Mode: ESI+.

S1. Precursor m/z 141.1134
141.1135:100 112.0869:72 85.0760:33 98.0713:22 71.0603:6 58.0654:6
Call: Fragments: 112.0869 C5H10N3+, 98.0713 C4H8N3+, 85.0760 C4H9N2+, 71.0603 C3H7N2+, 58.0654 C3H8N+. Level 2: Methenamine | C6H12N4 | [M+H]+ | C1N2CN3CN1CN(C2)C3. Belongs to Organoheterocyclic compounds / Triazinanes. Eluted at 8.3 min.

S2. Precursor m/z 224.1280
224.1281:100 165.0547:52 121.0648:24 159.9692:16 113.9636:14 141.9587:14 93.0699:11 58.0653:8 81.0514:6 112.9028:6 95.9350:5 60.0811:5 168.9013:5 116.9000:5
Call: Peaks explained: 165.0547 C9H9O3+, 121.0648 C8H9O+. Composition C12H18NO3+; not identified further. Eluted at 8.3 min.

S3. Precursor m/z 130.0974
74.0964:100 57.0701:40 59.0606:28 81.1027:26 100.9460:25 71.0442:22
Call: Peaks explained: 74.0964 C4H12N+, 59.0606 C2H7N2+, 57.0701 C4H9+. Composition C5H12N3O+; not identified further. Eluted at 8.3 min.

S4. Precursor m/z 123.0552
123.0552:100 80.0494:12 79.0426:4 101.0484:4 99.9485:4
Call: Likely formula C6H6N2O ([M+H]+, ion C6H7N2O+). Eluted at 8.3 min.
Chance of each structure for C6H6N2O [M+H]+: Nicotinamide, NC(=O)c1cccnc1 0.41; none of these 0.59

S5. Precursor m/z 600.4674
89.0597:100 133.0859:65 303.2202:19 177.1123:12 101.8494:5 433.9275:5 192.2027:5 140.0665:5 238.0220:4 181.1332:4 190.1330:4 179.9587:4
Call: Peaks explained: 133.0859 C6H13O3+, 89.0597 C4H9O2+. [M+NH4]+ of C30H62O10: Polidocanol, CCCCCCCCCCCCOCCOCCOCCOCCOCCOCCOCCOCCOCCO, or an isomer much like it. Class: Organooxygen compounds. Eluted at 8.3 min.
Chance of each structure for C30H62O10 [M+NH4]+: Polidocanol, CCCCCCCCCCCCOCCOCCOCCOCCOCCOCCOCCOCCOCCO 0.42; none of these 0.58

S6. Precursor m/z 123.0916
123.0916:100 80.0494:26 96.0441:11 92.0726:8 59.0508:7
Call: Likely formula C7H10N2 ([M+H]+, ion C7H11N2+). Eluted at 8.3 min.

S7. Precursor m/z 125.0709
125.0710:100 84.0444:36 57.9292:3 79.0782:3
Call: Composition C6H9N2O+; not identified further. Eluted at 8.4 min.

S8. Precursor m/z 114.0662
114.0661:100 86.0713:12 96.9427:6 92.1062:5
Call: Likely formula C4H7N3O ([M+H]+, ion C4H8N3O+). Eluted at 8.4 min.
Chance of each structure for C4H7N3O [M+H]+: Creatinine, CN1CC(=O)NC1=N 0.23; none of these 0.77

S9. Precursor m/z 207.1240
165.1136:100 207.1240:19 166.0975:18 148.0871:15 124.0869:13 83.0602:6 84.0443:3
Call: Fragment formulas: 166.0975 C8H12N3O+, 165.1136 C8H13N4+, 148.0871 C8H10N3+, 124.0869 C6H10N3+. Likely formula C10H14N4O ([M+H]+, ion C10H15N4O+). Eluted at 8.4 min.

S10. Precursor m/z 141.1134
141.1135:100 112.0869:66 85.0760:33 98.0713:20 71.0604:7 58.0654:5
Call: Peaks explained: 112.0869 C5H10N3+, 85.0760 C4H9N2+. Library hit: Methenamine; C6H12N4; [M+H]+; C1N2CN3CN1CN(C2)C3. (Triazinanes). Eluted at 8.4 min.

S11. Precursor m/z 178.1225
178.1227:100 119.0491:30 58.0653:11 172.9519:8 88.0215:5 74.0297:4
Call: Fragment formulas: 119.0491 C8H7O+, 58.0653 C3H8N+. Likely formula C11H15NO ([M+H]+, ion C11H16NO+). Eluted at 8.5 min.

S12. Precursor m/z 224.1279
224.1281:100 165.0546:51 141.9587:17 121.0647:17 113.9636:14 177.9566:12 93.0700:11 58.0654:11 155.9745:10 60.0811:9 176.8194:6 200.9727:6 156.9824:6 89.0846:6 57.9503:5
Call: Composition C12H18NO3+; not identified further. Eluted at 8.5 min.

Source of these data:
Organism: Komagataella phaffii
MS platform: Q Exactive HF
This injection: method: HILIC BEH Amide, positive mode, ddMS2, Q Exactive HF; carbon isotope: 12C (unlabelled)
Study: Komagataella phaffii metabolites BEH Amide 10mM HCOONH4 15min
